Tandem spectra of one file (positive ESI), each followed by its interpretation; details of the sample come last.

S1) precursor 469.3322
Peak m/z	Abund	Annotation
83.0495	28	C5H7O+
83.0859	16	C6H11+
107.0858	47	C8H11+
109.1014	100	C8H13+
119.0857	20	C9H11+
121.1017	24	C9H13+
123.0807	26	C8H11O+
133.1015	23	C10H13+
135.1170	24	C10H15+
137.0963	16	C9H13O+
147.1172	18	C11H15+
149.0970	21	C10H13O+
151.1121	20	C10H15O+
159.1173	48	C12H15+
161.1330	22	C12H17+
171.1170	27	C13H15+
173.1333	40	C13H17+
185.1325	16	C14H17+
187.1478	18	C14H19+
191.1433	37	C13H19O+
309.2221	18	C22H29O+
327.2322	100	C22H31O2+
339.2336	35	C23H31O2+
351.2339	21	C24H31O2+
369.2437	38	C24H33O3+
421.3099	22	C29H41O2+
439.3218	25	C29H43O3+
469.3325	72	C30H45O4+ precursor
Annotation: Composition C30H45O4+; not identified further. RT 3.8 min.

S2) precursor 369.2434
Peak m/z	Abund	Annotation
83.0494	14	C5H7O+
95.0857	5	C7H11+
107.0856	4
119.0858	5	C9H11+
121.1014	5	C9H13+
123.0807	23	C8H11O+
125.0966	4
133.1015	5	C10H13+
135.0810	7	C9H11O+
137.0963	9	C9H13O+
145.1017	5	C11H13+
159.1169	6	C12H15+
171.1175	6	C13H15+
185.1330	5	C14H17+
187.1484	5	C14H19+
189.1280	5	C13H17O+
203.1439	5	C14H19O+
205.1591	6	C14H21O+
215.1431	6	C15H19O+
217.1599	6	C15H21O+
269.1902	6	C19H25O+
299.2371	8	C21H31O+
309.2208	9	C22H29O+
323.2372	5	C23H31O+
327.2323	100	C22H31O2+
341.2484	4	C23H33O2+
351.2322	12	C24H31O2+
369.2427	24	C24H33O3+ precursor
Annotation: Composition C24H33O3+; not identified further. Class: Steroids and steroid derivatives. RT 3.8 min.

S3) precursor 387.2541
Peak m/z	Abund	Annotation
83.0494	35	C5H7O+
93.0701	31	C7H9+
95.0857	29	C7H11+
107.0856	32	C8H11+
119.0859	28	C9H11+
121.1013	42	C9H13+
135.0806	100	C9H11O+
137.0963	52	C9H13O+
159.1174	67	C12H15+
161.0964	21	C11H13O+
161.1327	19	C12H17+
163.0755	48	C10H11O2+
171.1169	29	C13H15+
173.1326	22	C13H17+
175.1487	19	C13H19+
177.1279	58	C12H17O+
177.1643	21	C13H21+
179.1070	35	C11H15O2+
191.1434	19	C13H19O+
203.1434	19	C14H19O+
205.1591	85	C14H21O+
309.2218	19	C22H29O+
327.2319	38	C22H31O2+
339.2324	42	C23H31O2+
351.2330	21	C24H31O2+
357.2420	22	C23H33O3+
369.2434	39	C24H33O3+
387.2538	74	C24H35O4+ precursor
Annotation: Composition C24H35O4+; not identified further. RT 3.8 min.

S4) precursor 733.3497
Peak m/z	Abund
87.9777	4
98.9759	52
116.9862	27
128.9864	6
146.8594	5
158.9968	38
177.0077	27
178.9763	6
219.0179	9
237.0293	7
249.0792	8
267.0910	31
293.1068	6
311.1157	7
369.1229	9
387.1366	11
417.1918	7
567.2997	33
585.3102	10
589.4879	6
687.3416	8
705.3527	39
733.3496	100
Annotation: No annotation. RT 3.8 min.

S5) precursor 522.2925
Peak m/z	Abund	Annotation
81.0339	24	C5H5O+
81.0702	59	C6H9+
85.0286	96	C4H5O2+
87.0078	27	C3H3O3+
93.0701	21	C7H9+
95.0857	70	C7H11+
97.0285	65	C5H5O2+
99.0441	22	C5H7O2+
105.0184	57	C3H5O4+
105.0700	27	C8H9+
107.0858	24	C8H11+
109.0287	43	C6H5O2+
109.1013	70	C8H13+
119.0859	30	C9H11+
121.1015	38	C9H13+
123.1171	32	C9H15+
127.0391	100	C6H7O3+
133.1015	32	C10H13+
135.1171	22	C10H15+
145.0496	40	C6H9O4+
147.1172	63	C11H15+
149.1328	26	C11H17+
159.0288	31	C6H7O5+
163.1484	32	C12H19+
203.1799	95	C15H23+
221.1904	40	C15H25O+
231.0507	22	C9H11O7+
239.2008	52	C15H27O2+
Annotation: Likely formula C24H40O11 ([M+NH4]+, ion C24H44NO11+). Class: Prenol lipids. RT 4.0 min.

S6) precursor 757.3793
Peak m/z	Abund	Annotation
395.1676	14	C18H28NaO8+
466.9926	3
519.1859	3
671.3815	10	C38H55O10+
713.3884	28	C38H58NaO11+
757.3782	100	C39H58NaO13+ precursor
Annotation: Likely formula C39H58O13 ([M+Na]+, ion C39H58NaO13+). RT 4.0 min.

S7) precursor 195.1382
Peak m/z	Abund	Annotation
89.0599	42
90.0985	8
93.0698	8	C7H9+
95.0855	42	C7H11+
109.1015	100	C8H13+
111.0805	41	C7H11O+
112.9785	12
123.1172	12	C9H15+
125.0963	38	C8H13O+
130.9889	17
133.0861	10
135.0437	28
136.0474	69
136.0876	12	C9H12O+•
139.0757	41	C8H11O2+
145.0292	15
149.1332	60	C11H17+
154.0147	8
154.1670	8
167.1436	49	C11H19O+
177.0548	48
177.0909	10
195.1382	26	C12H19O2+ precursor
Annotation: Composition C12H19O2+; not identified further. RT 4.2 min.

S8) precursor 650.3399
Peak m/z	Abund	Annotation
79.0546	6	C6H7+
81.0338	8	C5H5O+
81.0702	45	C6H9+
85.0287	59	C4H5O2+
87.0079	24	C3H3O3+
93.0701	25	C7H9+
95.0857	34	C7H11+
97.0287	30	C5H5O2+
99.0441	8	C5H7O2+
105.0185	84	C3H5O4+
107.0857	21	C8H11+
109.0287	25	C6H5O2+
109.1015	31	C8H13+
111.1171	3
121.1014	100	C9H13+
123.1171	14	C9H15+
127.0392	74	C6H7O3+
135.1171	21	C10H15+
137.1327	4
145.0498	27	C6H9O4+
149.1328	42	C11H17+
159.0293	9	C6H7O5+
163.1483	4
205.1957	27	C15H25+
213.0402	8	C9H9O6+
231.0504	31	C9H11O7+
249.0605	10	C9H13O8+
447.3481	3
Annotation: Likely formula C30H48O14 ([M+NH4]+, ion C30H52NO14+). RT 4.2 min.

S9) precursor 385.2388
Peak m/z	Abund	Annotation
95.0858	15	C7H11+
99.0805	24	C6H11O+
107.0859	16	C8H11+
109.1013	20	C8H13+
121.1013	19	C9H13+
135.0806	24	C9H11O+
137.0963	22	C9H13O+
145.1011	28	C11H13+
147.1170	43	C11H15+
157.1019	19	C12H13+
159.1172	35	C12H15+
161.0964	18	C11H13O+
171.1175	26	C13H15+
179.1065	17	C11H15O2+
185.1327	17	C14H17+
187.1120	32	C13H15O+
189.1278	38	C13H17O+
209.1330	16	C16H17+
223.1485	25	C17H19+
249.1637	21	C19H21+
251.1440	16	C18H19O+
307.2060	43	C22H27O+
325.2166	70	C22H29O2+
339.2321	30	C23H31O2+
343.2275	26	C22H31O3+
349.2169	17	C24H29O2+
367.2269	63	C24H31O3+
385.2386	100	C24H33O4+ precursor
Annotation: Ion formula probably C24H33O4+. RT 4.4 min.

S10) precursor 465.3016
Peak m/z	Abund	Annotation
95.0496	6	C6H7O+
95.0853	6	C7H11+
113.0962	7	C7H13O+
119.0853	9	C9H11+
123.0805	7	C8H11O+
131.0857	6	C10H11+
135.0810	7	C9H11O+
145.1016	7	C11H13+
147.1157	8
149.0964	26	C10H13O+
151.1117	6	C10H15O+
159.1172	7	C12H15+
161.0942	6
163.1123	22	C11H15O+
175.1112	10	C12H15O+
177.1279	8	C12H17O+
189.1283	14	C13H17O+
241.1572	7
387.2701	9	C28H35O+
405.2793	10	C28H37O2+
423.9068	6
429.2769	8
447.2888	23	C30H39O3+
465.3018	100	C30H41O4+ precursor
Annotation: Ion formula probably C30H41O4+. RT 4.5 min.

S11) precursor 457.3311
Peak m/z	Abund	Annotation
83.0860	8	C6H11+
93.0700	25	C7H9+
95.0855	22	C7H11+
97.0650	7	C6H9O+
97.1016	19	C7H13+
107.0858	18	C8H11+
109.1012	9	C8H13+
121.1012	19	C9H13+
133.1017	7	C10H13+
135.0804	10	C9H11O+
161.0967	8	C11H13O+
177.1643	12	C13H21+
185.0962	7	C13H13O+
207.1018	7	C12H15O3+
215.1428	8	C15H19O+
233.1545	9	C15H21O2+
245.1547	29	C16H21O2+
261.1486	25	C16H21O3+
263.1645	49	C16H23O3+
299.1639	8	C19H23O3+
311.2001	10	C21H27O2+
325.2148	9
337.2155	26
343.2276	56	C22H31O3+
355.2270	100	C23H31O3+
421.3094	19	C29H41O2+
439.3208	64	C29H43O3+
457.3314	87	C29H45O4+ precursor
Annotation: Composition C29H45O4+; not identified further. RT 4.8 min.

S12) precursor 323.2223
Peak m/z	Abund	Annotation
79.0545	32	C6H7+
81.0702	70	C6H9+
83.0859	25	C6H11+
91.0544	22	C7H7+
93.0701	32	C7H9+
95.0858	20	C7H11+
97.1014	66	C7H13+
105.0701	31	C8H9+
107.0493	20	C7H7O+
107.0858	60	C8H11+
109.0649	40	C7H9O+
109.1014	19	C8H13+
117.0698	22	C9H9+
119.0858	59	C9H11+
123.0805	27	C8H11O+
125.0963	81	C8H13O+
131.0857	31	C10H11+
135.0805	41	C9H11O+
145.1015	42	C11H13+
147.0807	45	C10H11O+
157.1017	19	C12H13+
159.1169	20	C12H15+
161.0962	22	C11H13O+
203.1280	31	C10H19O4+
219.1383	26	C14H19O2+
273.1851	100	C18H25O2+
291.1961	46	C18H27O3+
305.2112	74	C19H29O3+
Annotation: Composition C19H31O4+; not identified further. RT 4.9 min.

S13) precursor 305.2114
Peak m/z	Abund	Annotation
79.0545	30	C6H7+
81.0702	63	C6H9+
83.0858	15	C6H11+
91.0543	24	C7H7+
93.0701	29	C7H9+
95.0857	18	C7H11+
97.1011	25	C7H13+
105.0701	20	C8H9+
107.0854	30	C8H11+
109.0648	36	C7H9O+
117.0701	22	C9H9+
119.0855	55	C9H11+
121.0651	17	C8H9O+
121.1014	17	C9H13+
125.0961	26	C8H13O+
131.0858	30	C10H11+
135.0806	67	C9H11O+
135.1174	14	C10H15+
145.1016	49	C11H13+
147.0807	51	C10H11O+
149.0963	14	C10H13O+
157.1013	19	C12H13+
159.1169	16	C12H15+
161.0963	29	C11H13O+
163.1117	17	C11H15O+
203.1268	15
273.1852	75
305.2113	100	C19H29O3+ precursor
Annotation: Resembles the [M+H-H2O]+ spectrum of FA 18:3;O2 (m/z 293.2111); the precursor differs by +C. That gives C19H29O3+. Treat the relationship as a lead only. Co-elutes with S12, which gives this ion as a fragment: possibly formed in the source. RT 4.9 min.

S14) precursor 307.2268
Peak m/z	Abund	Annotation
79.0545	32	C6H7+
81.0702	30	C6H9+
83.0858	16	C6H11+
91.0544	29	C7H7+
93.0701	45	C7H9+
95.0857	33	C7H11+
97.1014	25	C7H13+
105.0701	42	C8H9+
107.0857	95	C8H11+
109.1014	20	C8H13+
119.0857	41	C9H11+
121.1014	27	C9H13+
125.0963	34	C8H13O+
131.0857	23	C10H11+
133.1014	39	C10H13+
137.0965	20	C9H13O+
145.1013	29	C11H13+
147.1171	31	C11H15+
149.0965	25	C10H13O+
159.1172	29	C12H15+
161.1329	17	C12H17+
173.1327	16	C13H17+
185.1330	23
219.1748	39	C15H23O+
257.1903	20	C18H25O+
275.2007	100	C18H27O2+
289.2166	24	C19H29O2+
307.2267	25	C19H31O3+ precursor
Annotation: Composition C19H31O3+; not identified further. RT 5.2 min.

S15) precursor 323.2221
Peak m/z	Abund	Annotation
79.0546	5	C6H7+
81.0703	4	C6H9+
91.0545	9	C7H7+
93.0702	9	C7H9+
95.0856	5	C7H11+
97.1015	11	C7H13+
105.0700	3
107.0856	3
109.1014	8	C8H13+
119.0858	9	C9H11+
121.1014	3
123.0803	2
125.0964	16	C8H13O+
131.0860	3
135.0806	2
135.1167	3
143.1557	2
147.1176	3
153.0907	3
157.1013	3
202.9413	2
203.1313	2
223.1339	11	C13H19O3+
258.9658	3
273.1846	11	C18H25O2+
291.1956	100	C18H27O3+
291.2285	3
305.2115	17	C19H29O3+
Annotation: Composition C19H31O4+; not identified further. RT 5.3 min.

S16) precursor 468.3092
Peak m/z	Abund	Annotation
81.0702	9	C6H9+
83.0858	8	C6H11+
85.0650	3
85.1015	2
93.0702	3
95.0857	11	C7H11+
97.0652	1
97.1012	8	C7H13+
102.0917	6
107.0856	2
109.1013	5	C8H13+
111.1170	3
113.0000	23	CH6O4P+
121.1012	7	C9H13+
123.1168	3
135.1171	6	C10H15+
149.1329	1
169.0264	63	C4H10O5P+
247.2426	1
265.2525	3
311.2947	19	C20H39O2+
328.3210	5	C20H42NO2+
339.2903	100	C21H39O3+
368.3535	26
433.2723	1
Annotation: Likely formula C22H43O7P ([M+NH4]+, ion C22H47NO7P+). Class: Glycerophospholipids. RT 5.4 min.
Chance of each structure for C22H43O7P [M+NH4]+: CCCCCCCCC=CCCCCCCCC(=O)OCC(O)COP(=O)(O)OC 49% | CCCCCCCCC=CCCCCCCCC(=O)OC(CO)COP(=O)(O)OC 7% | none of these 44%

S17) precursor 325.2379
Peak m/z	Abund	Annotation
79.0546	2
81.0700	12	C6H9+
82.0737	2
83.0857	7	C6H11+
91.0544	3
93.0701	7	C7H9+
95.0856	15	C7H11+
96.0893	2
97.1014	4
99.0806	2
105.0699	2
107.0858	4
109.1013	11	C8H13+
119.0857	3
121.0655	2
121.1013	8	C9H13+
123.1170	7	C9H15+
125.0962	8	C8H13O+
133.1021	2
135.1167	2
159.1175	2
198.8548	2
246.2322	2
275.2020	3
293.2113	100	C18H29O3+
307.2277	9	C19H31O3+
307.2840	3
308.2665	7
Annotation: Composition C19H33O4+; not identified further. RT 5.4 min.

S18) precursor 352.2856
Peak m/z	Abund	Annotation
79.0546	11	C6H7+
81.0702	6	C6H9+
83.0856	7	C6H11+
93.0703	18	C7H9+
95.0858	8	C7H11+
97.1015	23	C7H13+
105.0701	8	C8H9+
107.0859	55	C8H11+
109.1016	10	C8H13+
119.0855	7	C9H11+
121.1015	7	C9H13+
125.0963	35	C8H13O+
131.0854	9	C10H11+
133.1013	9	C10H13+
135.0807	12	C9H11O+
147.1168	10	C11H15+
149.0964	40	C10H13O+
153.0914	19	C9H13O2+
153.1028	5
173.1333	6	C13H17+
203.1276	42
219.1750	11	C15H23O+
229.1964	5
257.1901	12	C18H25O+
275.2011	100	C18H27O2+
283.0424	6
307.2255	11
310.3434	7
Annotation: Composition C21H38NO3+; not identified further. RT 5.5 min.

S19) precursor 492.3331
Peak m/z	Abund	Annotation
83.0857	4	C6H11+
87.0443	19	C4H7O2+
131.0856	4
133.1016	2
159.1178	3
173.1329	100	C13H17+
185.1330	8	C14H17+
255.2110	18	C19H27+
265.1949	2
307.1107	2
327.2323	34	C22H31O2+
363.1738	4
409.3477	7
419.2366	2
427.3575	2
Annotation: Likely formula C28H42O6 ([M+NH4]+, ion C28H46NO6+). Class: Prenol lipids. RT 5.6 min.
Chance of each structure for C28H42O6 [M+NH4]+: CC(=O)OCCOCCOCCOC(=O)C1(C)CCCC2(C)c3ccc(C(C)C)cc3CCC12 (in silico) 21% | none of these 79%

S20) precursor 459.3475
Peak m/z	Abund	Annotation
81.0702	17	C6H9+
83.0858	100	C6H11+
91.0545	5	C7H7+
93.0699	7	C7H9+
95.0853	7	C7H11+
97.1013	15	C7H13+
109.0649	17	C7H9O+
109.1016	15	C8H13+
121.1009	6	C9H13+
122.0727	53	C8H10O+•
123.0804	7	C8H11O+
124.0884	58
135.0809	6	C9H11O+
135.1168	5	C10H15+
137.0963	5	C9H13O+
145.1016	8	C11H13+
147.1167	8	C11H15+
159.1163	5	C12H15+
163.1125	7	C11H15O+
171.1169	5	C13H15+
197.1329	7	C15H17+
211.1486	15	C16H19+
227.1433	5	C16H19O+
267.1732	7
269.1904	15	C19H25O+
303.2688	7	C21H35O+
424.3322	6
425.3434	32
Annotation: Ion formula probably C29H47O4+. RT 5.7 min.

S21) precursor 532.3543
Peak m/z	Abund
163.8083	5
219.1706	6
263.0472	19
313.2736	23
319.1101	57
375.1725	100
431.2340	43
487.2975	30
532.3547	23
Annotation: No confident match or formula. RT 6.0 min.

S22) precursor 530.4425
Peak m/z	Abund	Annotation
75.0916	3
79.0551	4
81.0702	34	C6H9+
83.0860	4
85.0651	14	C5H9O+
85.1015	6	C6H13+
95.0859	24	C7H11+
109.1015	5	C8H13+
123.1170	7	C9H15+
133.1073	3
147.1173	15	C11H15+
165.1275	7	C11H17O+
183.1387	4
257.1754	83	C14H25O4+
313.2737	100	C19H37O3+
377.9932	4
414.3130	4
495.4052	49	C30H55O5+
Annotation: Composition C30H60NO6+; not identified further. Class: Glycerolipids. RT 6.1 min.

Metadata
Organism: Cucumis melo
Mass spectrometer: Q Exactive
Run details: material: stem 5; treatment: Bacillus FZB42
Data set: bacterized plants
